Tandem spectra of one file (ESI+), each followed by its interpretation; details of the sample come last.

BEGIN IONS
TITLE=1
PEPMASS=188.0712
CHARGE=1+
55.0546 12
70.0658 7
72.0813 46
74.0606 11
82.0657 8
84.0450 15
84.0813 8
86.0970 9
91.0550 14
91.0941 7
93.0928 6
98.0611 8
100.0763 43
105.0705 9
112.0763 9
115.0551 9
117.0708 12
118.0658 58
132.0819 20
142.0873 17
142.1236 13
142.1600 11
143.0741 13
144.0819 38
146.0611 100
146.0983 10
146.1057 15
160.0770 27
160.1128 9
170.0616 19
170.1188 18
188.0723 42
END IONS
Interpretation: Composition C11H10NO2+; not identified further. Collision energy 50.
Peaks:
84.0450: C4H6NO+ (loss of C7H4O)
91.0550: C7H7+ (loss of C4H3NO2)
105.0705: C8H9+ (loss of C3HNO2)
115.0551: C9H7+ (loss of C2H3NO2)
117.0708: C9H9+ (loss of C2HNO2)
118.0658: C8H8N+ (loss of C3H2O2)
132.0819: C9H10N+ (loss of C2O2)
143.0741: C10H9N+•
144.0819: C10H10N+ (loss of CO2)
146.0611: C9H8NO+ (loss of C2H2O)
160.0770: C10H10NO+ (loss of CO)
170.0616: C11H8NO+ (loss of H2O)
188.0723: C11H10NO2+ precursor

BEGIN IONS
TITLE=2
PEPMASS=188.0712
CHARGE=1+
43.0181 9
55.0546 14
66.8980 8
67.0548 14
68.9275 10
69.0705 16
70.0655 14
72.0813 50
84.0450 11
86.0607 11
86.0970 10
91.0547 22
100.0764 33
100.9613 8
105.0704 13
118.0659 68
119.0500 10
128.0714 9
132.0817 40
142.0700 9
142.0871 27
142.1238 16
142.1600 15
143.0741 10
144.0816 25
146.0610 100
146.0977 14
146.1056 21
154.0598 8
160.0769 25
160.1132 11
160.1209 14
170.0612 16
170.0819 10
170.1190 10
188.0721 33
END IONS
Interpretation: Composition C11H10NO2+; not identified further. Collision energy 50.
Peaks:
43.0181: C2H3O+ (loss of C9H7NO)
67.0548: C5H7+ (loss of C6H3NO2)
84.0450: C4H6NO+ (loss of C7H4O)
91.0547: C7H7+ (loss of C4H3NO2)
105.0704: C8H9+ (loss of C3HNO2)
118.0659: C8H8N+ (loss of C3H2O2)
119.0500: C8H7O+ (loss of C3H3NO)
132.0817: C9H10N+ (loss of C2O2)
144.0816: C10H10N+ (loss of CO2)
146.0610: C9H8NO+ (loss of C2H2O)
160.0769: C10H10NO+ (loss of CO)
170.0612: C11H8NO+ (loss of H2O)
188.0721: C11H10NO2+ precursor

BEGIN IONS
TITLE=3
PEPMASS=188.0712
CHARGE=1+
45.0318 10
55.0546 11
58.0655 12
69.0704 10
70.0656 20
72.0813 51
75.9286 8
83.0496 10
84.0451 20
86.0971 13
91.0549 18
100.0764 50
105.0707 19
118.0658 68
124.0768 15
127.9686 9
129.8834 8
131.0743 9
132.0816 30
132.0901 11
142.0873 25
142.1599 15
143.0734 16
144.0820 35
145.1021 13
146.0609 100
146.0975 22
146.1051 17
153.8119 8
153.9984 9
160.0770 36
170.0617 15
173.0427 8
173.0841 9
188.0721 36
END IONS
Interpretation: Composition C11H10NO2+; not identified further. Collision energy 50.
Peaks:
83.0496: C5H7O+ (loss of C6H3NO)
84.0451: C4H6NO+ (loss of C7H4O)
91.0549: C7H7+ (loss of C4H3NO2)
105.0707: C8H9+ (loss of C3HNO2)
118.0658: C8H8N+ (loss of C3H2O2)
132.0816: C9H10N+ (loss of C2O2)
143.0734: C10H9N+•
144.0820: C10H10N+ (loss of CO2)
146.0609: C9H8NO+ (loss of C2H2O)
160.0770: C10H10NO+ (loss of CO)
170.0617: C11H8NO+ (loss of H2O)
188.0721: C11H10NO2+ precursor

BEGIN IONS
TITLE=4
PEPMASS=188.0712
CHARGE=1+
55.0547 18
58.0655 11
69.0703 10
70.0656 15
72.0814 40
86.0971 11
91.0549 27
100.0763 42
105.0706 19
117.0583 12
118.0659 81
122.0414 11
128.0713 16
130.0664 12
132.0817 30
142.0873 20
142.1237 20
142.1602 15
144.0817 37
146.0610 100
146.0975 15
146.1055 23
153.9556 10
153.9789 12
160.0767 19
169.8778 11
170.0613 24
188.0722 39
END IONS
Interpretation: Composition C11H10NO2+; not identified further. Collision energy 50.
Peaks:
91.0549: C7H7+ (loss of C4H3NO2)
105.0706: C8H9+ (loss of C3HNO2)
117.0583: C8H7N+•
118.0659: C8H8N+ (loss of C3H2O2)
130.0664: C9H8N+ (loss of C2H2O2)
132.0817: C9H10N+ (loss of C2O2)
144.0817: C10H10N+ (loss of CO2)
146.0610: C9H8NO+ (loss of C2H2O)
160.0767: C10H10NO+ (loss of CO)
170.0613: C11H8NO+ (loss of H2O)
188.0722: C11H10NO2+ precursor

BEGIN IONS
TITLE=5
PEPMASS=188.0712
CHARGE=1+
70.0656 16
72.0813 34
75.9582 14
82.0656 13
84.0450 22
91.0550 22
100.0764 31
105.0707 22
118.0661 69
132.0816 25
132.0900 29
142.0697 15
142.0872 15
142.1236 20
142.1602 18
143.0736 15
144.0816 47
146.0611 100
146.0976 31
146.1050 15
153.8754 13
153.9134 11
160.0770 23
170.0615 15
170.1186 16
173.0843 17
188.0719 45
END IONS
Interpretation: Composition C11H10NO2+; not identified further. Collision energy 50.
Peaks:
84.0450: C4H6NO+ (loss of C7H4O)
91.0550: C7H7+ (loss of C4H3NO2)
105.0707: C8H9+ (loss of C3HNO2)
118.0661: C8H8N+ (loss of C3H2O2)
132.0816: C9H10N+ (loss of C2O2)
143.0736: C10H9N+•
144.0816: C10H10N+ (loss of CO2)
146.0611: C9H8NO+ (loss of C2H2O)
160.0770: C10H10NO+ (loss of CO)
170.0615: C11H8NO+ (loss of H2O)
188.0719: C11H10NO2+ precursor

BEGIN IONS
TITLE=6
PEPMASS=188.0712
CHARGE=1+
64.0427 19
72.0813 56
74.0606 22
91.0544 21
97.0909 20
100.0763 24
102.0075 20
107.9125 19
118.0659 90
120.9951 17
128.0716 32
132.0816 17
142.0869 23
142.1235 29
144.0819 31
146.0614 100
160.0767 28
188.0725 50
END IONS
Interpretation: Composition C11H10NO2+; not identified further. Collision energy 50.
Peaks:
91.0544: C7H7+ (loss of C4H3NO2)
118.0659: C8H8N+ (loss of C3H2O2)
132.0816: C9H10N+ (loss of C2O2)
144.0819: C10H10N+ (loss of CO2)
146.0614: C9H8NO+ (loss of C2H2O)
160.0767: C10H10NO+ (loss of CO)
188.0725: C11H10NO2+ precursor

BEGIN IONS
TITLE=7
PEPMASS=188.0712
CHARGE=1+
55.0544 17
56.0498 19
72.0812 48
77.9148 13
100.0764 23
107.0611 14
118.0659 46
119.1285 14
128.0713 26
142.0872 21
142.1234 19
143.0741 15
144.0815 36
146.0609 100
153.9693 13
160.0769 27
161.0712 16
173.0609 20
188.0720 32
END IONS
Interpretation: Composition C11H10NO2+; not identified further. Collision energy 50.
Peaks:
56.0498: C3H6N+ (loss of C8H4O2)
118.0659: C8H8N+ (loss of C3H2O2)
143.0741: C10H9N+•
144.0815: C10H10N+ (loss of CO2)
146.0609: C9H8NO+ (loss of C2H2O)
160.0769: C10H10NO+ (loss of CO)
188.0720: C11H10NO2+ precursor

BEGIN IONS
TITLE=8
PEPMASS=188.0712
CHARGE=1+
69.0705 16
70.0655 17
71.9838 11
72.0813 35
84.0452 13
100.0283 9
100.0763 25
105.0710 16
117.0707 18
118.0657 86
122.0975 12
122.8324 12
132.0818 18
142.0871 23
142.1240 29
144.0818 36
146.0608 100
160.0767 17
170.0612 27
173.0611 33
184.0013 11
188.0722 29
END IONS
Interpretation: Composition C11H10NO2+; not identified further. Class: Indoles and derivatives. Collision energy 50.
Peaks:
84.0452: C4H6NO+ (loss of C7H4O)
105.0710: C8H9+ (loss of C3HNO2)
117.0707: C9H9+ (loss of C2HNO2)
118.0657: C8H8N+ (loss of C3H2O2)
132.0818: C9H10N+ (loss of C2O2)
144.0818: C10H10N+ (loss of CO2)
146.0608: C9H8NO+ (loss of C2H2O)
160.0767: C10H10NO+ (loss of CO)
170.0612: C11H8NO+ (loss of H2O)
188.0722: C11H10NO2+ precursor

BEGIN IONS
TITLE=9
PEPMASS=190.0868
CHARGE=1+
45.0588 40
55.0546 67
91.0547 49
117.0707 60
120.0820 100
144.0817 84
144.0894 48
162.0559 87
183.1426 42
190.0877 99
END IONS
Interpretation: Composition C11H12NO2+; not identified further. Collision energy 60.
Candidates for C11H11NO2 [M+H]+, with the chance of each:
Louisianin A, C=CCc1c[nH]c(=O)c2c1C(=O)CC2 0.29
C=CC=C1C(=O)NC(=O)C1=CC=CC 0.05
not listed 0.66
Peaks:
55.0546: C4H7+ (loss of C7H5NO2)
91.0547: C7H7+ (loss of C4H5NO2)
117.0707: C9H9+ (loss of C2H3NO2)
120.0820: C8H10N+ (loss of C3H2O2)
144.0817: C10H10N+ (loss of CH2O2)
162.0559: C9H8NO2+ (loss of C2H4)
190.0877: C11H12NO2+ precursor

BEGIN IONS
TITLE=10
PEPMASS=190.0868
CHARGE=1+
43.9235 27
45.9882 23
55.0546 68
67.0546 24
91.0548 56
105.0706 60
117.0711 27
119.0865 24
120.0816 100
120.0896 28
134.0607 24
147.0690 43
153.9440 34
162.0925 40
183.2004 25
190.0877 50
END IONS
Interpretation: Tentative composition C11H12NO2+. Collision energy 60.
Peaks:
55.0546: C4H7+ (loss of C7H5NO2)
67.0546: C5H7+ (loss of C6H5NO2)
91.0548: C7H7+ (loss of C4H5NO2)
105.0706: C8H9+ (loss of C3H3NO2)
117.0711: C9H9+ (loss of C2H3NO2)
119.0865: C9H11+ (loss of C2HNO2)
120.0816: C8H10N+ (loss of C3H2O2)
134.0607: C8H8NO+ (loss of C3H4O)
147.0690: C9H9NO+•
162.0925: C10H12NO+ (loss of CO)
190.0877: C11H12NO2+ precursor

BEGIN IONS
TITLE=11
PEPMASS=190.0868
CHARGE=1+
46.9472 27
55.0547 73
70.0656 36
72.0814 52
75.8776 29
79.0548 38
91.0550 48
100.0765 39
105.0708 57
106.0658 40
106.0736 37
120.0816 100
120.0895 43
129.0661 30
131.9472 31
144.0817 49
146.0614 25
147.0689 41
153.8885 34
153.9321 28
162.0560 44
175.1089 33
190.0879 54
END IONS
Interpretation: Likely formula C11H11NO2 ([M+H]+, ion C11H12NO2+). Collision energy 60.
Peaks:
55.0547: C4H7+ (loss of C7H5NO2)
70.0656: C4H8N+ (loss of C7H4O2)
79.0548: C6H7+ (loss of C5H5NO2)
91.0550: C7H7+ (loss of C4H5NO2)
105.0708: C8H9+ (loss of C3H3NO2)
106.0658: C7H8N+ (loss of C4H4O2)
120.0816: C8H10N+ (loss of C3H2O2)
144.0817: C10H10N+ (loss of CH2O2)
146.0614: C9H8NO+ (loss of C2H4O)
147.0689: C9H9NO+•
162.0560: C9H8NO2+ (loss of C2H4)
190.0879: C11H12NO2+ precursor

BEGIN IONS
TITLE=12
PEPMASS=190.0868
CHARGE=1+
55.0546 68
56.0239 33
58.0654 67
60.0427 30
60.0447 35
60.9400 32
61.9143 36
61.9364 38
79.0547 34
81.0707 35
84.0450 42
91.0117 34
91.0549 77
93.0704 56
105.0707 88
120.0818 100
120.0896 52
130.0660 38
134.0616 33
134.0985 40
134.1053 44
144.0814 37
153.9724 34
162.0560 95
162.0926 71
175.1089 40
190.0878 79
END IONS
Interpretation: Composition C11H12NO2+; not identified further. Collision energy 60.
Candidates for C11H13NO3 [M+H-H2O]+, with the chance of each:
N-acetylphenylalanine, CC(=O)NC(Cc1ccccc1)C(=O)O 0.12
not listed 0.88
Peaks:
55.0546: C4H7+ (loss of C7H5NO2)
58.0654: C3H8N+ (loss of C8H4O2)
60.0447: C2H6NO+ (loss of C9H6O)
79.0547: C6H7+ (loss of C5H5NO2)
81.0707: C6H9+ (loss of C5H3NO2)
84.0450: C4H6NO+ (loss of C7H6O)
91.0549: C7H7+ (loss of C4H5NO2)
93.0704: C7H9+ (loss of C4H3NO2)
105.0707: C8H9+ (loss of C3H3NO2)
120.0818: C8H10N+ (loss of C3H2O2)
130.0660: C9H8N+ (loss of C2H4O2)
134.0616: C8H8NO+ (loss of C3H4O)
144.0814: C10H10N+ (loss of CH2O2)
162.0560: C9H8NO2+ (loss of C2H4)
162.0926: C10H12NO+ (loss of CO)
190.0878: C11H12NO2+ precursor

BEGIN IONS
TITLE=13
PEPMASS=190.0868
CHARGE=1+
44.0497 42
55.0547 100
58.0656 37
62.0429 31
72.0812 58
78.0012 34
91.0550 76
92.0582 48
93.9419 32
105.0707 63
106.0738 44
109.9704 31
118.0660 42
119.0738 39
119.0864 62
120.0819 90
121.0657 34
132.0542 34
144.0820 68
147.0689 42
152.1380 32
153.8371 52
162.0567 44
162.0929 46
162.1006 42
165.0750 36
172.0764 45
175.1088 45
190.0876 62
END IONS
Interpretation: Composition C11H12NO2+; not identified further. Collision energy 60.
Peaks:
44.0497: C2H6N+ (loss of C9H6O2)
55.0547: C4H7+ (loss of C7H5NO2)
58.0656: C3H8N+ (loss of C8H4O2)
91.0550: C7H7+ (loss of C4H5NO2)
105.0707: C8H9+ (loss of C3H3NO2)
118.0660: C8H8N+ (loss of C3H4O2)
119.0738: C8H9N+•
119.0864: C9H11+ (loss of C2HNO2)
120.0819: C8H10N+ (loss of C3H2O2)
121.0657: C8H9O+ (loss of C3H3NO)
144.0820: C10H10N+ (loss of CH2O2)
147.0689: C9H9NO+•
162.0567: C9H8NO2+ (loss of C2H4)
162.0929: C10H12NO+ (loss of CO)
172.0764: C11H10NO+ (loss of H2O)
190.0876: C11H12NO2+ precursor

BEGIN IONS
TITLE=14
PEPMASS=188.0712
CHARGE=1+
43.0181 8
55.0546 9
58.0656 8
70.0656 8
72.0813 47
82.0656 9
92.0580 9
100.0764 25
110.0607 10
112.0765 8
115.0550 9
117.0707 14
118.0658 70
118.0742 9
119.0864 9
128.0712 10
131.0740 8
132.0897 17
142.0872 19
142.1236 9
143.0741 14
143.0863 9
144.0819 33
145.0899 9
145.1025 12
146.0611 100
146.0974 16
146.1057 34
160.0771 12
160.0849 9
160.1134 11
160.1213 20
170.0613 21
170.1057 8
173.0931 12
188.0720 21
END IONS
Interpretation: Composition C11H10NO2+; not identified further. Collision energy 50.
Peaks:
43.0181: C2H3O+ (loss of C9H7NO)
115.0550: C9H7+ (loss of C2H3NO2)
117.0707: C9H9+ (loss of C2HNO2)
118.0658: C8H8N+ (loss of C3H2O2)
143.0741: C10H9N+•
144.0819: C10H10N+ (loss of CO2)
146.0611: C9H8NO+ (loss of C2H2O)
160.0771: C10H10NO+ (loss of CO)
170.0613: C11H8NO+ (loss of H2O)
188.0720: C11H10NO2+ precursor

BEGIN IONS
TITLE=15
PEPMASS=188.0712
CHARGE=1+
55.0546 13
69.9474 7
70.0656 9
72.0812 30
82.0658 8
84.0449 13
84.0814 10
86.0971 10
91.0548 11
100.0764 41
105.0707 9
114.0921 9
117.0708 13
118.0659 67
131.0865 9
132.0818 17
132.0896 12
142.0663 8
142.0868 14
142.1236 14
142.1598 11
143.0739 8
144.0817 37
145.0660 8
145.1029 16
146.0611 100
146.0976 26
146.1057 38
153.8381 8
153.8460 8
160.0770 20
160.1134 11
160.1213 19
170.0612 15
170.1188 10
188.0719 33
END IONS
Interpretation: Composition C11H10NO2+; not identified further. Collision energy 50.
Peaks:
84.0449: C4H6NO+ (loss of C7H4O)
91.0548: C7H7+ (loss of C4H3NO2)
105.0707: C8H9+ (loss of C3HNO2)
117.0708: C9H9+ (loss of C2HNO2)
118.0659: C8H8N+ (loss of C3H2O2)
132.0818: C9H10N+ (loss of C2O2)
142.0663: C10H8N+ (loss of CH2O2)
144.0817: C10H10N+ (loss of CO2)
145.0660: C10H9O+ (loss of HNCO)
146.0611: C9H8NO+ (loss of C2H2O)
160.0770: C10H10NO+ (loss of CO)
170.0612: C11H8NO+ (loss of H2O)
188.0719: C11H10NO2+ precursor

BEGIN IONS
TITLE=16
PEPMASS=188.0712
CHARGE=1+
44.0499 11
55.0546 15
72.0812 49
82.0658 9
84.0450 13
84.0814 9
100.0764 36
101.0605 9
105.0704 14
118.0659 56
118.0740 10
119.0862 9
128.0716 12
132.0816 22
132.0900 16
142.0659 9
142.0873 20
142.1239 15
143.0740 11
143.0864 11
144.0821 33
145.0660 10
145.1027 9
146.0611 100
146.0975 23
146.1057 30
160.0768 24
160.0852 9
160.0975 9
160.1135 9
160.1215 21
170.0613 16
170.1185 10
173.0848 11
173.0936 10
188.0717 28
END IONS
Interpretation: Composition C11H10NO2+; not identified further. Collision energy 50.
Peaks:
84.0450: C4H6NO+ (loss of C7H4O)
105.0704: C8H9+ (loss of C3HNO2)
118.0659: C8H8N+ (loss of C3H2O2)
132.0816: C9H10N+ (loss of C2O2)
142.0659: C10H8N+ (loss of CH2O2)
143.0740: C10H9N+•
144.0821: C10H10N+ (loss of CO2)
145.0660: C10H9O+ (loss of HNCO)
146.0611: C9H8NO+ (loss of C2H2O)
160.0768: C10H10NO+ (loss of CO)
170.0613: C11H8NO+ (loss of H2O)
188.0717: C11H10NO2+ precursor

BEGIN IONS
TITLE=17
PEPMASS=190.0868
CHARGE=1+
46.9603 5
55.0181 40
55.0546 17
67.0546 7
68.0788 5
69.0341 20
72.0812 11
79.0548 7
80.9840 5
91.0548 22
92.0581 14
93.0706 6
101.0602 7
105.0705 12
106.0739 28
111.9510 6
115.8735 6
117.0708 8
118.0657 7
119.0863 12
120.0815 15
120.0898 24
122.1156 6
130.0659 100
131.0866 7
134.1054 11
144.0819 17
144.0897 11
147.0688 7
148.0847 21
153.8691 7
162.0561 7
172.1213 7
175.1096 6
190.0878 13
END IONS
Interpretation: Likely formula C11H11NO2 ([M+H]+, ion C11H12NO2+). Collision energy 60.
Peaks:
55.0181: C3H3O+ (loss of C8H9NO)
55.0546: C4H7+ (loss of C7H5NO2)
67.0546: C5H7+ (loss of C6H5NO2)
69.0341: C4H5O+ (loss of C7H7NO)
79.0548: C6H7+ (loss of C5H5NO2)
91.0548: C7H7+ (loss of C4H5NO2)
93.0706: C7H9+ (loss of C4H3NO2)
101.0602: C5H9O2+ (loss of C6H3N)
105.0705: C8H9+ (loss of C3H3NO2)
117.0708: C9H9+ (loss of C2H3NO2)
118.0657: C8H8N+ (loss of C3H4O2)
119.0863: C9H11+ (loss of C2HNO2)
120.0815: C8H10N+ (loss of C3H2O2)
130.0659: C9H8N+ (loss of C2H4O2)
131.0866: C10H11+ (loss of CHNO2)
144.0819: C10H10N+ (loss of CH2O2)
162.0561: C9H8NO2+ (loss of C2H4)
190.0878: C11H12NO2+ precursor

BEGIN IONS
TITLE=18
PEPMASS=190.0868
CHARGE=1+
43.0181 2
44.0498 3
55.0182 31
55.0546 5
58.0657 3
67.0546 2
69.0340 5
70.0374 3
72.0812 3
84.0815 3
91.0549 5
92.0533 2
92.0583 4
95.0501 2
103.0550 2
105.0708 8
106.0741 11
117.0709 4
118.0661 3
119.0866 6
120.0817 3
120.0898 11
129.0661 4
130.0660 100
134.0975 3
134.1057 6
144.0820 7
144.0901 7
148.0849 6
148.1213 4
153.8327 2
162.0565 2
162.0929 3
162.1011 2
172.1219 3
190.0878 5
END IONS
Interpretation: Likely formula C11H11NO2 ([M+H]+, ion C11H12NO2+). Collision energy 60.
Peaks:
55.0182: C3H3O+ (loss of C8H9NO)
55.0546: C4H7+ (loss of C7H5NO2)
69.0340: C4H5O+ (loss of C7H7NO)
91.0549: C7H7+ (loss of C4H5NO2)
105.0708: C8H9+ (loss of C3H3NO2)
117.0709: C9H9+ (loss of C2H3NO2)
119.0866: C9H11+ (loss of C2HNO2)
130.0660: C9H8N+ (loss of C2H4O2)
144.0820: C10H10N+ (loss of CH2O2)
190.0878: C11H12NO2+ precursor

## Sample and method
Acquired on: Thermo Orbitrap Exploris 480
Preparation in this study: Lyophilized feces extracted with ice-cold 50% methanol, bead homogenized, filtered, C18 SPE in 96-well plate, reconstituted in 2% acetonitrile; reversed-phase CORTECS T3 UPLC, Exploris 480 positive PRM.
Run details: extract: 50% methanol, C18 solid phase extraction; material: feces; clinical group: healthy control; sample source: Fecal sample; condition: Control
Title: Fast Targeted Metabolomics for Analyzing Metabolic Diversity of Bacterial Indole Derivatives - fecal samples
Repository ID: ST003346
